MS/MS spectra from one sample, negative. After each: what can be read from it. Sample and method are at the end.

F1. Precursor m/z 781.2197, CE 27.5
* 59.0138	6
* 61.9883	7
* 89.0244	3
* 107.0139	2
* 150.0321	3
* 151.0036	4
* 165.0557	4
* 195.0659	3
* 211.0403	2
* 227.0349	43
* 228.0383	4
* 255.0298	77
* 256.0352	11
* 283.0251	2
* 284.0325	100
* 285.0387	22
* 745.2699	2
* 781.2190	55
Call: C35H41O20-; most likely C35H42O20 as [M-H]-. No structure assigned. Likely class: Flavonoids.
Ranked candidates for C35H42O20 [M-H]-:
14% CC(=O)OC1C(C)OC(Oc2cc(O)c3c(=O)c(OC4OC(COC5OC(C)C(O)C(O)C5O)C(O)C(O)C4O)c(-c4ccc(O)cc4)oc3c2)C(O)C1O
86% not listed
Fragment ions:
781.2190: precursor
284.0325: C15H8O6-•
227.0349: C13H7O4-
59.0138: C2H3O2-

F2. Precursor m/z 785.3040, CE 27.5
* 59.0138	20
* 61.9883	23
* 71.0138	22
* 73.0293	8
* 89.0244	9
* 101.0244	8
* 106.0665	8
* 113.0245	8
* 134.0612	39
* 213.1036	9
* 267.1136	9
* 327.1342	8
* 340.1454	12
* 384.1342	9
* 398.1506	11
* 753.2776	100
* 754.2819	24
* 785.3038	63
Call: The ion is C41H45N4O12-.
Fragment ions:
785.3038: precursor
753.2776: C40H41N4O11- (CH4O lost)
398.1506: C21H22N2O6-•
340.1454: C22H18N3O-
267.1136: C16H15N2O2-
213.1036: C13H13N2O-
134.0612: C8H8NO-
113.0245: C5H5O3-
106.0665: C7H8N-
101.0244: C4H5O3-
89.0244: C3H5O3-
73.0293: C3H5O2-
71.0138: C3H3O2-
59.0138: C2H3O2-

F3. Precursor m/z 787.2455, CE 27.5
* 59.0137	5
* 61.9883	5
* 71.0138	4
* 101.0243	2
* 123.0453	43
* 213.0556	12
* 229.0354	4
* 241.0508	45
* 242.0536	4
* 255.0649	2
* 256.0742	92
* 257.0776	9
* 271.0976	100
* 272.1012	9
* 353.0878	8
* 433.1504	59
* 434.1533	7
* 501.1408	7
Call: The ion is C38H43O18-.
Fragment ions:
501.1408: C25H25O11-
433.1504: C22H25O9-
353.0878: C16H17O9-
271.0976: C16H15O4-
256.0742: C15H12O4-•
241.0508: C14H9O4-
213.0556: C13H9O3-
123.0453: C7H7O2-
71.0138: C3H3O2-
59.0137: C2H3O2-

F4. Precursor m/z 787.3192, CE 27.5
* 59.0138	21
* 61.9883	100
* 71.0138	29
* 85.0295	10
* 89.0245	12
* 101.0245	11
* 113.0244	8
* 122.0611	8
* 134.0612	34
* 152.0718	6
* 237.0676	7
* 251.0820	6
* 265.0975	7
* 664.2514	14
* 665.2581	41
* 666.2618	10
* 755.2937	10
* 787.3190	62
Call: The ion is C41H47N4O12-.
Fragment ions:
787.3190: precursor
755.2937: C40H43N4O11- (CH4O lost)
664.2514: C34H38N3O11-
237.0676: C14H9N2O2-
152.0718: C8H10NO2-
134.0612: C8H8NO-
122.0611: C7H8NO-
113.0244: C5H5O3-
101.0245: C4H5O3-
89.0245: C3H5O3-
85.0295: C4H5O2-
71.0138: C3H3O2-
59.0138: C2H3O2-

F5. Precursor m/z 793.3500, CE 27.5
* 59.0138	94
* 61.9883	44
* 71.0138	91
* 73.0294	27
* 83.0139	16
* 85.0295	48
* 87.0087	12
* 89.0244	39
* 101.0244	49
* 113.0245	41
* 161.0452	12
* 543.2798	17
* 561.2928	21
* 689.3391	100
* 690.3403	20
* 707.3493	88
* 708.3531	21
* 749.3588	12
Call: The ion is C36H57O19-.
Fragment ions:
707.3493: C33H55O16- (C3H2O3 lost)
689.3391: C33H53O15-
561.2928: C27H45O12-
161.0452: C6H9O5-
113.0245: C5H5O3-
101.0244: C4H5O3-
89.0244: C3H5O3-
87.0087: C3H3O3-
85.0295: C4H5O2-
83.0139: C4H3O2-
73.0294: C3H5O2-
71.0138: C3H3O2-
59.0138: C2H3O2-

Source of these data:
Source given for the study: Arundina graminifolia
MS platform: Q Exactive
Data set: Reference metabolome of Arundina graminifolia, several tissues, redundant spectra removed
